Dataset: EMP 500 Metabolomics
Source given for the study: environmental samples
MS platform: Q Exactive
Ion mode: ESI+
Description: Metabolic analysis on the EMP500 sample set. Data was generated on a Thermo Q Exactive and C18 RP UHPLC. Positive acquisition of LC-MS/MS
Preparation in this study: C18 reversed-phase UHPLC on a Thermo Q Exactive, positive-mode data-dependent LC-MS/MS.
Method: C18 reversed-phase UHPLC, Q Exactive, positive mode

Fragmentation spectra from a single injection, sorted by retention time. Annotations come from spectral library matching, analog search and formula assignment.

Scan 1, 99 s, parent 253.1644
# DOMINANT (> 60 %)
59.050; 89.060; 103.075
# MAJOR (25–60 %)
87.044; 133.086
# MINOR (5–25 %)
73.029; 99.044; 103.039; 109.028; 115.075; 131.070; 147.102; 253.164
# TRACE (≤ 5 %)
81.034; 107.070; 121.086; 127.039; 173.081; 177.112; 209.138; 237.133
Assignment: Fragments: 103.075 C5H11O2+, 59.050 C3H7O+. Formula C11H24O6, ion [M+H]+. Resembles 2,5,8,11,14-Pentaoxahexadecan-16-ol (COCCOCCOCCOCCOCCO) but not peak for peak; possibly an isomer. (Organic oxygen compounds > Organooxygen compounds)

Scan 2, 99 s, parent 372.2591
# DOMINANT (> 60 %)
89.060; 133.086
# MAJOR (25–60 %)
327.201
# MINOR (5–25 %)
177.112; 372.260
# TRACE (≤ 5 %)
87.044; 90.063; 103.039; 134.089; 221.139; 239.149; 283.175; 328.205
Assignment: Fragments: 327.201 C14H31O8+, 177.112 C8H17O4+, 89.060 C4H9O2+. Likely formula C16H34O8 ([M+NH4]+, ion C16H38NO8+). Likely class: Organooxygen compounds.
Candidates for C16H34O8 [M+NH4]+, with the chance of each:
CCOCCOCCOCCOCCOCCOCCOCCO, p=0.20
something else, p=0.80

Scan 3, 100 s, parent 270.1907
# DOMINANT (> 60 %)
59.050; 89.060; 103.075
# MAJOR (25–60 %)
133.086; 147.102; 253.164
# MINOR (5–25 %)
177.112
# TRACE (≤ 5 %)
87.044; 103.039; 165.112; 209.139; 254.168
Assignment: Assigned ions: 103.075 C5H11O2+, 89.060 C4H9O2+. 2,5,8,11,14-Pentaoxahexadecan-16-ol, COCCOCCOCCOCCOCCO; C11H24O6, [M+NH4]+. No standard was run. Likely class: Organooxygen compounds.
Candidates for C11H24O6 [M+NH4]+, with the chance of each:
2,5,8,11,14-Pentaoxahexadecan-16-ol, COCCOCCOCCOCCOCCO, p=0.93
something else, p=0.07

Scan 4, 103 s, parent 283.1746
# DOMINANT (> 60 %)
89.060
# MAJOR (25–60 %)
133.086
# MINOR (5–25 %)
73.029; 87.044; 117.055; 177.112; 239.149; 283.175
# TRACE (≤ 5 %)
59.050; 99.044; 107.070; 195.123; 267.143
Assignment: Fragments: 177.112 C8H17O4+, 89.060 C4H9O2+, 87.044 C4H7O2+. Hexaethylene glycol, C12H26O7, [M+H]+, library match (level 2). SMILES OCCOCCOCCOCCOCCOCCO No standard was run, so an isomer is possible. Compound class: Organooxygen compounds.

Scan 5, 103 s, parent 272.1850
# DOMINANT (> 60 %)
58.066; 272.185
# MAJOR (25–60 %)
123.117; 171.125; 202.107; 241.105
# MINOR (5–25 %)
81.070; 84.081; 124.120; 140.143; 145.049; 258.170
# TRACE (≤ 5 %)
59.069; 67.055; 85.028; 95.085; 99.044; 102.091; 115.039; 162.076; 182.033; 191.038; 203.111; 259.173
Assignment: Fragment formulas: 258.170 C13H24NO4+, 202.107 C9H16NO4+, 140.143 C9H18N+, 123.117 C9H15+, 81.070 C6H9+, 58.066 C3H8N+. Likely formula C14H25NO4 ([M+H]+, ion C14H26NO4+).
Candidates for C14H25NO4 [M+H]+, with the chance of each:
COC(=O)CCC(=O)OC1CC(C)(C)NC(C)(C)C1, p=0.34
CC1(C)CC(OC(=O)CCCC(=O)O)CC(C)(C)N1, p=0.06
COC(=O)C(C)C(=O)OC1CC(C)(C)NC(C)(C)C1 (in silico), p=0.04
COC(=O)CC(=O)OC1CC(C)(C)N(C)C(C)(C)C1, p=0.04
CC(CC(=O)OC1CC(C)(C)NC(C)(C)C1)C(=O)O, p=0.04
something else, p=0.48
